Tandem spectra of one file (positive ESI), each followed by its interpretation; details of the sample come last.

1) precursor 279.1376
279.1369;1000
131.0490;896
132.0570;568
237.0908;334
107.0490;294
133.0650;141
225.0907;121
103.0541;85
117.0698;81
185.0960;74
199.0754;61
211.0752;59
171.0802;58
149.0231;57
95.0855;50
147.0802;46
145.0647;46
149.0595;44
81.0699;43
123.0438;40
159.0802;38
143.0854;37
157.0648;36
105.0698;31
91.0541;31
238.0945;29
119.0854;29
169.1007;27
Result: Ion formula probably C19H19O2+. tR 5.1 min.
Annotated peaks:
m/z 81.0699 C6H9+
m/z 95.0855 C7H11+
m/z 103.0541 C8H7+
m/z 107.0490 C7H7O+
m/z 117.0698 C9H9+
m/z 123.0438 C7H7O2+
m/z 131.0490 C9H7O+
m/z 132.0570 C9H8O+•
m/z 133.0650 C9H9O+
m/z 143.0854 C11H11+
m/z 145.0647 C10H9O+
m/z 147.0802 C10H11O+
m/z 149.0595 C9H9O2+
m/z 159.0802 C11H11O+
m/z 171.0802 C12H11O+
m/z 185.0960 C13H13O+ (loss of C6H6O)
m/z 199.0754 C13H11O2+ (loss of C6H8)
m/z 211.0752 C14H11O2+ (loss of C5H8)
m/z 225.0907 C15H13O2+ (loss of C4H6)
m/z 237.0908 C16H13O2+ (loss of C3H6)
m/z 279.1369 C19H19O2+ (precursor)

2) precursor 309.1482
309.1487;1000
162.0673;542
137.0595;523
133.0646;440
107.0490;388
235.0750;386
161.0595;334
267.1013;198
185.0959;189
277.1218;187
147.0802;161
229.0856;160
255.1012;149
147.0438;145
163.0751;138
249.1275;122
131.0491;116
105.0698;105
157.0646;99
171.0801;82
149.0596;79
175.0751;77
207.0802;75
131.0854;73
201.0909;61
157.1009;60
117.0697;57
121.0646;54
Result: The ion is C20H21O3+. tR 5.3 min.
Annotated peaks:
m/z 105.0698 C8H9+
m/z 107.0490 C7H7O+
m/z 117.0697 C9H9+
m/z 121.0646 C8H9O+
m/z 131.0491 C9H7O+
m/z 131.0854 C10H11+
m/z 133.0646 C9H9O+
m/z 137.0595 C8H9O2+
m/z 147.0438 C9H7O2+
m/z 147.0802 C10H11O+
m/z 149.0596 C9H9O2+
m/z 157.0646 C11H9O+
m/z 157.1009 C12H13+
m/z 161.0595 C10H9O2+
m/z 162.0673 C10H10O2+•
m/z 163.0751 C10H11O2+
m/z 171.0801 C12H11O+
m/z 175.0751 C11H11O2+
m/z 185.0959 C13H13O+
m/z 201.0909 C13H13O2+
m/z 207.0802 C15H11O+
m/z 229.0856 C14H13O3+ (loss of C6H8)
m/z 235.0750 C16H11O2+ (loss of C4H10O)
m/z 249.1275 C18H17O+ (loss of C2H4O2)
m/z 255.1012 C16H15O3+ (loss of C4H6)
m/z 267.1013 C17H15O3+ (loss of C3H6)
m/z 277.1218 C19H17O2+ (loss of CH4O)
m/z 309.1487 C20H21O3+ (precursor)

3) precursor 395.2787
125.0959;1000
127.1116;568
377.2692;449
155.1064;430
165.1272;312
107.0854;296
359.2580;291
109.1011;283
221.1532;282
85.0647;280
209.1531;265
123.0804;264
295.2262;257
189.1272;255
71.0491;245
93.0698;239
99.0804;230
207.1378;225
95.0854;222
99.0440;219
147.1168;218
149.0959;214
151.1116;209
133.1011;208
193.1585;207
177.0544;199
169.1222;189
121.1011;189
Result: The ion is C23H39O5+. tR 5.0 min.
Annotated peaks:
m/z 71.0491 C4H7O+
m/z 85.0647 C5H9O+
m/z 93.0698 C7H9+
m/z 95.0854 C7H11+
m/z 99.0440 C5H7O2+
m/z 99.0804 C6H11O+
m/z 107.0854 C8H11+
m/z 109.1011 C8H13+
m/z 121.1011 C9H13+
m/z 123.0804 C8H11O+
m/z 125.0959 C8H13O+
m/z 127.1116 C8H15O+
m/z 147.1168 C11H15+
m/z 149.0959 C10H13O+
m/z 151.1116 C10H15O+
m/z 155.1064 C9H15O2+
m/z 165.1272 C11H17O+
m/z 169.1222 C10H17O2+
m/z 177.0544 C10H9O3+
m/z 189.1272 C13H17O+
m/z 193.1585 C13H21O+
m/z 207.1378 C13H19O2+
m/z 209.1531 C13H21O2+
m/z 221.1532 C14H21O2+
m/z 295.2262 C18H31O3+
m/z 359.2580 C23H35O3+ (loss of 2 H2O)
m/z 377.2692 C23H37O4+ (loss of H2O)

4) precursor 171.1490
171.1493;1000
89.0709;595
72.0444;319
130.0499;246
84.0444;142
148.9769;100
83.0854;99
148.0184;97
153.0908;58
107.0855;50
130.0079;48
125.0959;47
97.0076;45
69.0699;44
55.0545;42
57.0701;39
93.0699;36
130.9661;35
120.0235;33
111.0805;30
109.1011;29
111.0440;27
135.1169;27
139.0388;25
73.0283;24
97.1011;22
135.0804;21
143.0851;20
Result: Ion C9H19N2O+, likely [M+H]+ of C9H18N2O; structure open. tR 5.2 min.
Annotated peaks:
m/z 55.0545 C4H7+
m/z 57.0701 C4H9+
m/z 69.0699 C5H9+
m/z 72.0444 C3H6NO+ (loss of C6H13N)
m/z 83.0854 C6H11+ (loss of C3H8N2O)
m/z 84.0444 C4H6NO+ (loss of C5H13N)
m/z 89.0709 C3H9N2O+ (loss of C6H10)
m/z 93.0699 C7H9+ (loss of C2H10N2O)
m/z 107.0855 C8H11+ (loss of CH8N2O)
m/z 109.1011 C8H13+ (loss of CH6N2O)
m/z 111.0805 C7H11O+ (loss of C2H8N2)
m/z 125.0959 C8H13O+ (loss of CH6N2)
m/z 171.1493 C9H19N2O+ (precursor)
Possible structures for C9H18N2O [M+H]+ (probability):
3-Cyclohexyl-1,1-dimethylurea, CN(C)C(=O)NC1CCCCC1 (0.14)
none of these (0.86)

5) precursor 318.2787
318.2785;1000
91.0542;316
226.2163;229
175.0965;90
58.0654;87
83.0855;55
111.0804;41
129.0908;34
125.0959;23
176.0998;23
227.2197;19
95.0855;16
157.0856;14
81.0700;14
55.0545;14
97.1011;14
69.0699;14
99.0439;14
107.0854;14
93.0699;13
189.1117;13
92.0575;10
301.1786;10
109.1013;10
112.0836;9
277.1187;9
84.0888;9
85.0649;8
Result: Ion C21H36NO+, likely [M]+ of C21H36NO; structure open. tR 4.9 min.
Annotated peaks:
m/z 55.0545 C4H7+
m/z 58.0654 C3H8N+
m/z 69.0699 C5H9+
m/z 81.0700 C6H9+
m/z 83.0855 C6H11+
m/z 91.0542 C7H7+
m/z 93.0699 C7H9+
m/z 95.0855 C7H11+
m/z 97.1011 C7H13+
m/z 107.0854 C8H11+
m/z 111.0804 C7H11O+
m/z 125.0959 C8H13O+
m/z 226.2163 C14H28NO+ (loss of C7H8)
m/z 318.2785 C21H36NO+ (precursor)
Possible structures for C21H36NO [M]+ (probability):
CC(=O)CCCCCCCCCC[N+](C)(C)Cc1ccccc1 (in silico) (0.22)
none of these (0.78)

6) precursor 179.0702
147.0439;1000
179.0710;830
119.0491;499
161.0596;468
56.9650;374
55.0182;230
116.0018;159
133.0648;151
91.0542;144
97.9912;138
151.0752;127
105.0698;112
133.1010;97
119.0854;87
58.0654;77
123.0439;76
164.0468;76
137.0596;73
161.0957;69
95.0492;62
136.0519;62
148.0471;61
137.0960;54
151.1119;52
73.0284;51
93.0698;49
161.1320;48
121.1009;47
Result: Formula C10H10O3, ion [M+H]+. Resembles Coniferyl aldehyde (c1(OC)cc(C=CC=O)ccc1O) but not peak for peak; possibly an isomer. Belongs to Benzenoids > Phenols. tR 4.7 min.
Annotated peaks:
m/z 55.0182 C3H3O+
m/z 91.0542 C7H7+ (loss of C3H4O3)
m/z 93.0698 C7H9+ (loss of C3H2O3)
m/z 95.0492 C6H7O+ (loss of C4H4O2)
m/z 105.0698 C8H9+ (loss of C2H2O3)
m/z 119.0491 C8H7O+ (loss of C2H4O2)
m/z 123.0439 C7H7O2+ (loss of C3H4O)
m/z 133.0648 C9H9O+ (loss of CH2O2)
m/z 137.0596 C8H9O2+ (loss of C2H2O)
m/z 147.0439 C9H7O2+ (loss of CH4O)
m/z 151.0752 C9H11O2+ (loss of CO)
m/z 161.0596 C10H9O2+ (loss of H2O)
m/z 179.0710 C10H11O3+ (precursor)

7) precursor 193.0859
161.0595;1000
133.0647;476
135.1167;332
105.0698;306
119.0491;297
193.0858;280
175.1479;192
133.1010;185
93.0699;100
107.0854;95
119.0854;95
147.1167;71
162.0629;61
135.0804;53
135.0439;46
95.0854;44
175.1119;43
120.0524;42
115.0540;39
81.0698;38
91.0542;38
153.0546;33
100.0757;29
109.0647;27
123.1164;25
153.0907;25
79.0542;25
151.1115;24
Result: The ion is C11H13O3+. tR 4.8 min.
Annotated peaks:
m/z 93.0699 C7H9+
m/z 95.0854 C7H11+ (loss of C4H2O3)
m/z 105.0698 C8H9+ (loss of C3H4O3)
m/z 107.0854 C8H11+ (loss of C3H2O3)
m/z 119.0491 C8H7O+ (loss of C3H6O2)
m/z 119.0854 C9H11+ (loss of C2H2O3)
m/z 133.0647 C9H9O+ (loss of C2H4O2)
m/z 135.0439 C8H7O2+ (loss of C3H6O)
m/z 135.0804 C9H11O+ (loss of C2H2O2)
m/z 161.0595 C10H9O2+ (loss of CH4O)
m/z 193.0858 C11H13O3+ (precursor)

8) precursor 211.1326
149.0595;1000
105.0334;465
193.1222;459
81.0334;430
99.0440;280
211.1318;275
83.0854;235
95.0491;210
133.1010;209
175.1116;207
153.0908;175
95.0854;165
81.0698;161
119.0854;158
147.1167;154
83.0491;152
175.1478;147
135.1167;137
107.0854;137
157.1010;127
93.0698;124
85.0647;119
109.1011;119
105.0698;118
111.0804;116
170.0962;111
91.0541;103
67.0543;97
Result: The ion is C12H19O3+. tR 4.9 min.
Annotated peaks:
m/z 67.0543 C5H7+
m/z 81.0334 C5H5O+
m/z 81.0698 C6H9+
m/z 83.0491 C5H7O+
m/z 83.0854 C6H11+
m/z 85.0647 C5H9O+
m/z 91.0541 C7H7+
m/z 93.0698 C7H9+
m/z 95.0491 C6H7O+
m/z 95.0854 C7H11+
m/z 99.0440 C5H7O2+
m/z 105.0334 C7H5O+
m/z 105.0698 C8H9+
m/z 107.0854 C8H11+
m/z 109.1011 C8H13+
m/z 111.0804 C7H11O+
m/z 119.0854 C9H11+ (loss of C3H8O3)
m/z 135.1167 C10H15+ (loss of C2H4O3)
m/z 147.1167 C11H15+ (loss of CH2O2 + H2O)
m/z 149.0595 C9H9O2+ (loss of C3H10O)
m/z 153.0908 C9H13O2+ (loss of C3H6O)
m/z 157.1010 C12H13+ (loss of 3 H2O)
m/z 175.1116 C12H15O+ (loss of 2 H2O)
m/z 193.1222 C12H17O2+ (loss of H2O)
m/z 211.1318 C12H19O3+ (precursor)

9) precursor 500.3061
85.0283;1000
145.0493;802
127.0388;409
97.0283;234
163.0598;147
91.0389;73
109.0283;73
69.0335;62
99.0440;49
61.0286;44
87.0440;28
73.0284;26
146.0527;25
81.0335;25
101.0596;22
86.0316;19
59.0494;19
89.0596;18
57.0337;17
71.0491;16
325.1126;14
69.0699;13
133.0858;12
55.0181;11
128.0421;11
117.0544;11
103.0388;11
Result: Ion C22H46NO11+, likely [M+NH4]+ of C22H42O11; structure open. tR 4.6 min.
Annotated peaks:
m/z 61.0286 C2H5O2+
m/z 69.0335 C4H5O+
m/z 85.0283 C4H5O2+
m/z 91.0389 C3H7O3+
m/z 97.0283 C5H5O2+
m/z 99.0440 C5H7O2+
m/z 109.0283 C6H5O2+
m/z 127.0388 C6H7O3+
m/z 145.0493 C6H9O4+
m/z 163.0598 C6H11O5+
Possible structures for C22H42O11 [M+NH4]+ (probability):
decyl beta-maltopyranoside, CCCCCCCCCCOC1OC(CO)C(OC2OC(CO)C(O)C(O)C2O)C(O)C1O (0.10)
CCCCCCCCCCOC1OC(CO)C(O)C(O)C1OC1OC(CO)C(O)C(O)C1O (0.07)
none of these (0.83)

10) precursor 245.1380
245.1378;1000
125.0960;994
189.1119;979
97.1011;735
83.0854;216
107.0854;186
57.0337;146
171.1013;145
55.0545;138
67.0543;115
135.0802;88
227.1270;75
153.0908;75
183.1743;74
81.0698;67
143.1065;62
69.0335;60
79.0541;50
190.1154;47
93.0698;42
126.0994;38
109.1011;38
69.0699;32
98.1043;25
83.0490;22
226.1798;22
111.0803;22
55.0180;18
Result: Level 3: related to the [M+H]+ ion of Diethyl 2-methyl-3-oxosuccinate, CCOC(=O)C(=O)C(C)C(=O)OCC, with +C3H6 (+42.0470 Da). Formula C12H20O5, [M+H]+. The scaffold is a hypothesis. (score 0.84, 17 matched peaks). tR 4.8 min.
Annotated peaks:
m/z 55.0545 C4H7+
m/z 57.0337 C3H5O+
m/z 67.0543 C5H7+
m/z 69.0335 C4H5O+
m/z 69.0699 C5H9+
m/z 79.0541 C6H7+
m/z 81.0698 C6H9+
m/z 83.0854 C6H11+
m/z 93.0698 C7H9+
m/z 97.1011 C7H13+
m/z 107.0854 C8H11+
m/z 109.1011 C8H13+
m/z 111.0803 C7H11O+
m/z 125.0960 C8H13O+
m/z 135.0802 C9H11O+
m/z 153.0908 C9H13O2+ (loss of C3H8O3)
m/z 171.1013 C9H15O3+ (loss of C3H6O2)
m/z 189.1119 C9H17O4+ (loss of C3H4O)
m/z 245.1378 C12H21O5+ (precursor)

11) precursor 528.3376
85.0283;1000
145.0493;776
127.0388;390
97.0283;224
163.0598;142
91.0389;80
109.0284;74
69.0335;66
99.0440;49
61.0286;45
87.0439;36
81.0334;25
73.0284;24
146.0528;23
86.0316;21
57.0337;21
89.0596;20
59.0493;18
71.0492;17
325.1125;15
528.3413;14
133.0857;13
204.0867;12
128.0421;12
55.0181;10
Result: [M+NH4]+ of C24H46O11; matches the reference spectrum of CCCCCCCCCCCCOC1OC(CO)C(OC2OC(CO)C(O)C(O)C2O)C(O)C1O. Chain, branch and double-bond positions are not determined. Class: Lipids and lipid-like molecules > Fatty Acyls. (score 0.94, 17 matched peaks). tR 5.5 min.
Annotated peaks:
m/z 55.0181 C3H3O+
m/z 57.0337 C3H5O+
m/z 61.0286 C2H5O2+
m/z 69.0335 C4H5O+
m/z 71.0492 C4H7O+
m/z 73.0284 C3H5O2+
m/z 81.0334 C5H5O+
m/z 85.0283 C4H5O2+
m/z 87.0439 C4H7O2+
m/z 91.0389 C3H7O3+
m/z 97.0283 C5H5O2+
m/z 99.0440 C5H7O2+
m/z 109.0284 C6H5O2+
m/z 127.0388 C6H7O3+
m/z 145.0493 C6H9O4+
m/z 163.0598 C6H11O5+
m/z 528.3413 C24H50NO11+ (precursor)

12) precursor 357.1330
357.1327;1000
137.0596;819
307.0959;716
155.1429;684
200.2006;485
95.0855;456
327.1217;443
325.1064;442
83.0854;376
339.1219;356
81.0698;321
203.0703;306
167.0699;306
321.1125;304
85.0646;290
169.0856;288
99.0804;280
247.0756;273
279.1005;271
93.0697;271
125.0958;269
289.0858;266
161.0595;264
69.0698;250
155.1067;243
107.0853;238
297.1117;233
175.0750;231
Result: The ion is C20H21O6+. tR 4.8 min.
Annotated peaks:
m/z 69.0698 C5H9+
m/z 81.0698 C6H9+
m/z 83.0854 C6H11+
m/z 85.0646 C5H9O+
m/z 93.0697 C7H9+
m/z 95.0855 C7H11+
m/z 99.0804 C6H11O+
m/z 107.0853 C8H11+
m/z 125.0958 C8H13O+
m/z 137.0596 C8H9O2+
m/z 155.1067 C9H15O2+
m/z 161.0595 C10H9O2+
m/z 167.0699 C9H11O3+
m/z 169.0856 C9H13O3+
m/z 175.0750 C11H11O2+
m/z 203.0703 C12H11O3+
m/z 247.0756 C17H11O2+
m/z 279.1005 C18H15O3+ (loss of C2H6O3)
m/z 289.0858 C19H13O3+ (loss of CH8O3)
m/z 297.1117 C18H17O4+ (loss of C2H4O2)
m/z 307.0959 C19H15O4+ (loss of CH6O2)
m/z 321.1125 C20H17O4+ (loss of 2 H2O)
m/z 325.1064 C19H17O5+ (loss of CH4O)
m/z 327.1217 C19H19O5+ (loss of CH2O)
m/z 339.1219 C20H19O5+ (loss of H2O)
m/z 357.1327 C20H21O6+ (precursor)

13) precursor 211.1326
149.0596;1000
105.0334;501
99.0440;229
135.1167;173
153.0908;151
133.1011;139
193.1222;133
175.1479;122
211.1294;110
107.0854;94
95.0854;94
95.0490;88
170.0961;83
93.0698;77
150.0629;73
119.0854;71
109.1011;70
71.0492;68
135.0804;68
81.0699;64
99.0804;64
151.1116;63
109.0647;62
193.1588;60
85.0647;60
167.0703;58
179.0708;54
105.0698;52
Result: The ion is C12H19O3+. tR 4.7 min.
Annotated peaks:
m/z 71.0492 C4H7O+
m/z 81.0699 C6H9+
m/z 85.0647 C5H9O+
m/z 93.0698 C7H9+
m/z 95.0490 C6H7O+
m/z 95.0854 C7H11+
m/z 99.0440 C5H7O2+
m/z 99.0804 C6H11O+
m/z 105.0334 C7H5O+
m/z 105.0698 C8H9+
m/z 107.0854 C8H11+
m/z 109.0647 C7H9O+
m/z 109.1011 C8H13+
m/z 119.0854 C9H11+ (loss of C3H8O3)
m/z 135.0804 C9H11O+ (loss of C3H8O2)
m/z 135.1167 C10H15+ (loss of C2H4O3)
m/z 149.0596 C9H9O2+ (loss of C3H10O)
m/z 151.1116 C10H15O+ (loss of C2H4O2)
m/z 153.0908 C9H13O2+ (loss of C3H6O)
m/z 167.0703 C9H11O3+ (loss of C3H8)
m/z 193.1222 C12H17O2+ (loss of H2O)

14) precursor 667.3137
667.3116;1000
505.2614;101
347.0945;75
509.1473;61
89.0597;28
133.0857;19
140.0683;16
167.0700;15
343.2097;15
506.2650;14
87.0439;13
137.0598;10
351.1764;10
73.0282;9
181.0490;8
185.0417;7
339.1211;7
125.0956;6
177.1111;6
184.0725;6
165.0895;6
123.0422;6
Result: Ion C28H52NaO16+, likely [M+Na]+ of C28H52O16; structure open. tR 4.7 min.
Annotated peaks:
m/z 73.0282 C3H5O2+
m/z 87.0439 C4H7O2+
m/z 89.0597 C4H9O2+
m/z 123.0422 C5H8NaO2+
m/z 125.0956 C8H13O+
m/z 137.0598 C8H9O2+
m/z 167.0700 C9H11O3+
m/z 177.1111 C8H17O4+
m/z 181.0490 C9H9O4+
m/z 185.0417 C6H10NaO5+
m/z 343.2097 C16H32NaO6+
m/z 347.0945 C12H20NaO10+
m/z 351.1764 C17H28NaO6+
m/z 505.2614 C22H42NaO11+
m/z 509.1473 C18H30NaO15+
m/z 667.3116 C28H52NaO16+ (precursor)

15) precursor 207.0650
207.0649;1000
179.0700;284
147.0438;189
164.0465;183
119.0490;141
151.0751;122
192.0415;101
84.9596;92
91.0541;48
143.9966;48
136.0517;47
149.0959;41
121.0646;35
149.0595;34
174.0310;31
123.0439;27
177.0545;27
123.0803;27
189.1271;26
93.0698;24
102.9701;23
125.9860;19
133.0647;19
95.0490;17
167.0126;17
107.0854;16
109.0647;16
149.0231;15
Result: The ion is C11H11O4+. tR 4.9 min.
Annotated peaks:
m/z 91.0541 C7H7+
m/z 93.0698 C7H9+
m/z 95.0490 C6H7O+
m/z 107.0854 C8H11+ (loss of C3O4)
m/z 109.0647 C7H9O+ (loss of C4H2O3)
m/z 119.0490 C8H7O+ (loss of C3H4O3)
m/z 121.0646 C8H9O+ (loss of C3H2O3)
m/z 123.0439 C7H7O2+ (loss of C4H4O2)
m/z 123.0803 C8H11O+ (loss of C3O3)
m/z 133.0647 C9H9O+ (loss of C2H2O3)
m/z 136.0517 C8H8O2+•
m/z 147.0438 C9H7O2+ (loss of C2H4O2)
m/z 149.0231 C8H5O3+ (loss of C3H6O)
m/z 149.0595 C9H9O2+ (loss of C2H2O2)
m/z 151.0751 C9H11O2+ (loss of C2O2)
m/z 164.0465 C9H8O3+•
m/z 174.0310 C10H6O3+•
m/z 177.0545 C10H9O3+ (loss of CH2O)
m/z 179.0700 C10H11O3+ (loss of CO)
m/z 192.0415 C10H8O4+•
m/z 207.0649 C11H11O4+ (precursor)

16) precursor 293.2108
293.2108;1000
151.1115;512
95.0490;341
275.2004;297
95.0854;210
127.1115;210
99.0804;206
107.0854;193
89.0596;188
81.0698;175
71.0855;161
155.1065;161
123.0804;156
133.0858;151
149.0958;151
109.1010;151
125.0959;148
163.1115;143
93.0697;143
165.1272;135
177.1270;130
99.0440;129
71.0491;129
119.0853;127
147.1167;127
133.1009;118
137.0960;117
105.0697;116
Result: The ion is C18H29O3+. tR 5.0 min.
Annotated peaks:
m/z 71.0491 C4H7O+
m/z 71.0855 C5H11+
m/z 81.0698 C6H9+
m/z 93.0697 C7H9+
m/z 95.0490 C6H7O+
m/z 95.0854 C7H11+
m/z 99.0440 C5H7O2+
m/z 99.0804 C6H11O+
m/z 105.0697 C8H9+
m/z 107.0854 C8H11+
m/z 109.1010 C8H13+
m/z 119.0853 C9H11+
m/z 123.0804 C8H11O+
m/z 125.0959 C8H13O+
m/z 127.1115 C8H15O+
m/z 137.0960 C9H13O+
m/z 147.1167 C11H15+
m/z 149.0958 C10H13O+
m/z 151.1115 C10H15O+
m/z 155.1065 C9H15O2+
m/z 163.1115 C11H15O+
m/z 165.1272 C11H17O+
m/z 177.1270 C12H17O+
m/z 275.2004 C18H27O2+ (loss of H2O)
m/z 293.2108 C18H29O3+ (precursor)

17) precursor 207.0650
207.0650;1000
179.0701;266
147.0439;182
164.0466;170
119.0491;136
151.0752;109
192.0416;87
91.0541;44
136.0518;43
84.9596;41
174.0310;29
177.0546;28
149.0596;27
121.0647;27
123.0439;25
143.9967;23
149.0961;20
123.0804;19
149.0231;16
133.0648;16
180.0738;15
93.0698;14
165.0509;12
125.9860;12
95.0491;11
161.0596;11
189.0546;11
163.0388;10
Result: Ion C11H11O4+, likely [M+H]+ of C11H10O4; structure open. tR 4.7 min.
Annotated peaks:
m/z 91.0541 C7H7+
m/z 93.0698 C7H9+
m/z 95.0491 C6H7O+
m/z 119.0491 C8H7O+ (loss of C3H4O3)
m/z 121.0647 C8H9O+ (loss of C3H2O3)
m/z 123.0439 C7H7O2+ (loss of C4H4O2)
m/z 123.0804 C8H11O+ (loss of C3O3)
m/z 133.0648 C9H9O+ (loss of C2H2O3)
m/z 136.0518 C8H8O2+•
m/z 147.0439 C9H7O2+ (loss of C2H4O2)
m/z 149.0231 C8H5O3+ (loss of C3H6O)
m/z 149.0596 C9H9O2+ (loss of C2H2O2)
m/z 151.0752 C9H11O2+ (loss of C2O2)
m/z 161.0596 C10H9O2+ (loss of CH2O2)
m/z 164.0466 C9H8O3+•
m/z 174.0310 C10H6O3+•
m/z 177.0546 C10H9O3+ (loss of CH2O)
m/z 179.0701 C10H11O3+ (loss of CO)
m/z 192.0416 C10H8O4+•
m/z 207.0650 C11H11O4+ (precursor)

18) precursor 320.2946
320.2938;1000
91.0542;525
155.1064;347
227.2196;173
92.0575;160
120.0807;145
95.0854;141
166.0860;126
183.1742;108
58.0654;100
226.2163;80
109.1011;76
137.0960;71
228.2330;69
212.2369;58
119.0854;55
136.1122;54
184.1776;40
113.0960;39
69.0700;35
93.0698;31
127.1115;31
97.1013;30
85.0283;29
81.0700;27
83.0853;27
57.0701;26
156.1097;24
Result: The ion is C21H38NO+. tR 5.1 min.
Annotated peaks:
m/z 57.0701 C4H9+
m/z 58.0654 C3H8N+
m/z 69.0700 C5H9+
m/z 81.0700 C6H9+
m/z 83.0853 C6H11+
m/z 91.0542 C7H7+
m/z 93.0698 C7H9+
m/z 95.0854 C7H11+
m/z 97.1013 C7H13+
m/z 109.1011 C8H13+
m/z 113.0960 C7H13O+
m/z 119.0854 C9H11+
m/z 120.0807 C8H10N+
m/z 127.1115 C8H15O+
m/z 136.1122 C9H14N+
m/z 137.0960 C9H13O+
m/z 183.1742 C12H23O+
m/z 212.2369 C14H30N+
m/z 226.2163 C14H28NO+ (loss of C7H10)
m/z 320.2938 C21H38NO+ (precursor)
Possible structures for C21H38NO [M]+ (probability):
benzyl-(2-hydroxydodecyl)-dimethylazanium, CCCCCCCCCCC(O)C[N+](C)(C)Cc1ccccc1 (0.18)
none of these (0.82)

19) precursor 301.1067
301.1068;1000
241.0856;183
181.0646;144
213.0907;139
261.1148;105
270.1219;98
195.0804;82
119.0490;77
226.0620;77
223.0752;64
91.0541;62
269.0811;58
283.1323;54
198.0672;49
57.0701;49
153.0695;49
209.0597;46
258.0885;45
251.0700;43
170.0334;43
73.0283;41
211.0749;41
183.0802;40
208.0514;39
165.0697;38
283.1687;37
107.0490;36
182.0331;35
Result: Ion C17H17O5+, likely [M+H]+ of C17H16O5; structure open. tR 4.7 min.
Annotated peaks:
m/z 57.0701 C4H9+
m/z 73.0283 C3H5O2+
m/z 91.0541 C7H7+
m/z 107.0490 C7H7O+
m/z 119.0490 C8H7O+
m/z 153.0695 C12H9+
m/z 165.0697 C13H9+
m/z 181.0646 C13H9O+
m/z 183.0802 C13H11O+
m/z 195.0804 C14H11O+
m/z 198.0672 C13H10O2+•
m/z 208.0514 C14H8O2+•
m/z 209.0597 C14H9O2+ (loss of C3H8O3)
m/z 211.0749 C14H11O2+ (loss of C3H6O3)
m/z 213.0907 C14H13O2+ (loss of C3H4O3)
m/z 223.0752 C15H11O2+ (loss of C2H6O3)
m/z 226.0620 C14H10O3+•
m/z 241.0856 C15H13O3+ (loss of C2H4O2)
m/z 251.0700 C16H11O3+ (loss of CH6O2)
m/z 258.0885 C15H14O4+•
m/z 269.0811 C16H13O4+ (loss of CH4O)
m/z 301.1068 C17H17O5+ (precursor)
Possible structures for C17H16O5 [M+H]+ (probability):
COc1cc(C=Cc2cc(C=O)c(O)c(OC)c2)ccc1O (0.10)
none of these (0.90)

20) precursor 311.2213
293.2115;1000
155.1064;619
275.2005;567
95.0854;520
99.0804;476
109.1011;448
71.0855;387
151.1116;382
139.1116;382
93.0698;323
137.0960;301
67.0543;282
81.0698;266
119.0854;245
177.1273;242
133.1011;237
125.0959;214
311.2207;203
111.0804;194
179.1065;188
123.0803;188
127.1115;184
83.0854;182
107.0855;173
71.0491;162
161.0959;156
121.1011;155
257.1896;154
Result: The ion is C18H31O4+. tR 5.1 min.
Annotated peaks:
m/z 67.0543 C5H7+
m/z 71.0491 C4H7O+
m/z 71.0855 C5H11+
m/z 81.0698 C6H9+
m/z 83.0854 C6H11+
m/z 93.0698 C7H9+
m/z 95.0854 C7H11+
m/z 99.0804 C6H11O+
m/z 107.0855 C8H11+
m/z 109.1011 C8H13+
m/z 111.0804 C7H11O+
m/z 119.0854 C9H11+
m/z 121.1011 C9H13+
m/z 123.0803 C8H11O+
m/z 125.0959 C8H13O+
m/z 127.1115 C8H15O+
m/z 137.0960 C9H13O+
m/z 139.1116 C9H15O+
m/z 151.1116 C10H15O+
m/z 155.1064 C9H15O2+
m/z 161.0959 C11H13O+
m/z 177.1273 C12H17O+
m/z 179.1065 C11H15O2+
m/z 257.1896 C18H25O+ (loss of 3 H2O)
m/z 275.2005 C18H27O2+ (loss of 2 H2O)
m/z 293.2115 C18H29O3+ (loss of H2O)
m/z 311.2207 C18H31O4+ (precursor)

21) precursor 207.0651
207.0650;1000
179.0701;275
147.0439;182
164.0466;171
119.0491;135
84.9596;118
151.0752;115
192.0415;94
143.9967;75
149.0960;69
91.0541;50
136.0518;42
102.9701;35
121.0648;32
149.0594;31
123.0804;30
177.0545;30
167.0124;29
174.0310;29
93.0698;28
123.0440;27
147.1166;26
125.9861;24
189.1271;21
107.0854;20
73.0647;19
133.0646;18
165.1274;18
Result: The ion is C11H11O4+. tR 5.1 min.
Annotated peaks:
m/z 91.0541 C7H7+
m/z 93.0698 C7H9+
m/z 107.0854 C8H11+ (loss of C3O4)
m/z 119.0491 C8H7O+ (loss of C3H4O3)
m/z 121.0648 C8H9O+ (loss of C3H2O3)
m/z 123.0440 C7H7O2+ (loss of C4H4O2)
m/z 123.0804 C8H11O+ (loss of C3O3)
m/z 133.0646 C9H9O+ (loss of C2H2O3)
m/z 136.0518 C8H8O2+•
m/z 147.0439 C9H7O2+ (loss of C2H4O2)
m/z 149.0594 C9H9O2+ (loss of C2H2O2)
m/z 151.0752 C9H11O2+ (loss of C2O2)
m/z 164.0466 C9H8O3+•
m/z 174.0310 C10H6O3+•
m/z 177.0545 C10H9O3+ (loss of CH2O)
m/z 179.0701 C10H11O3+ (loss of CO)
m/z 192.0415 C10H8O4+•
m/z 207.0650 C11H11O4+ (precursor)

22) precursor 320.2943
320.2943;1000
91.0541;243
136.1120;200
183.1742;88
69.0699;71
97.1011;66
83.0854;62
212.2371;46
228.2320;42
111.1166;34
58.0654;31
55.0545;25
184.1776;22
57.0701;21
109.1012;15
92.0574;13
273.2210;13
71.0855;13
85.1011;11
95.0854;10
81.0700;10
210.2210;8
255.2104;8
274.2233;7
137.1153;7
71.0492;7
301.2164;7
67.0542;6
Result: The ion is C21H38NO+. tR 5.3 min.
Annotated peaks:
m/z 55.0545 C4H7+
m/z 57.0701 C4H9+
m/z 58.0654 C3H8N+
m/z 69.0699 C5H9+
m/z 71.0855 C5H11+
m/z 83.0854 C6H11+
m/z 85.1011 C6H13+
m/z 91.0541 C7H7+
m/z 95.0854 C7H11+
m/z 97.1011 C7H13+
m/z 109.1012 C8H13+
m/z 111.1166 C8H15+
m/z 136.1120 C9H14N+
m/z 183.1742 C12H23O+
m/z 212.2371 C14H30N+
m/z 228.2320 C14H30NO+ (loss of C7H8)
m/z 320.2943 C21H38NO+ (precursor)
Possible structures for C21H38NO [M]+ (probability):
benzyl-(2-hydroxydodecyl)-dimethylazanium, CCCCCCCCCCC(O)C[N+](C)(C)Cc1ccccc1 (0.10)
CCCCCCCCCCCC(O)[N+](C)(C)Cc1ccccc1 (in silico) (0.06)
none of these (0.84)

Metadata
Source given for the study: built environment
Instrument: Q Exactive
Study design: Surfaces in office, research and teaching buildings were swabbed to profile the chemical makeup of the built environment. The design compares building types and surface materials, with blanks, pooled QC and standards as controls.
Sample metadata: material: metal surface swab; method: C18 positive ESI Q Exactive Plus; setting: office building; extract: 50% ethanol; surface location: water_fountain
Data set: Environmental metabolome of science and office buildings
Tags: built environment
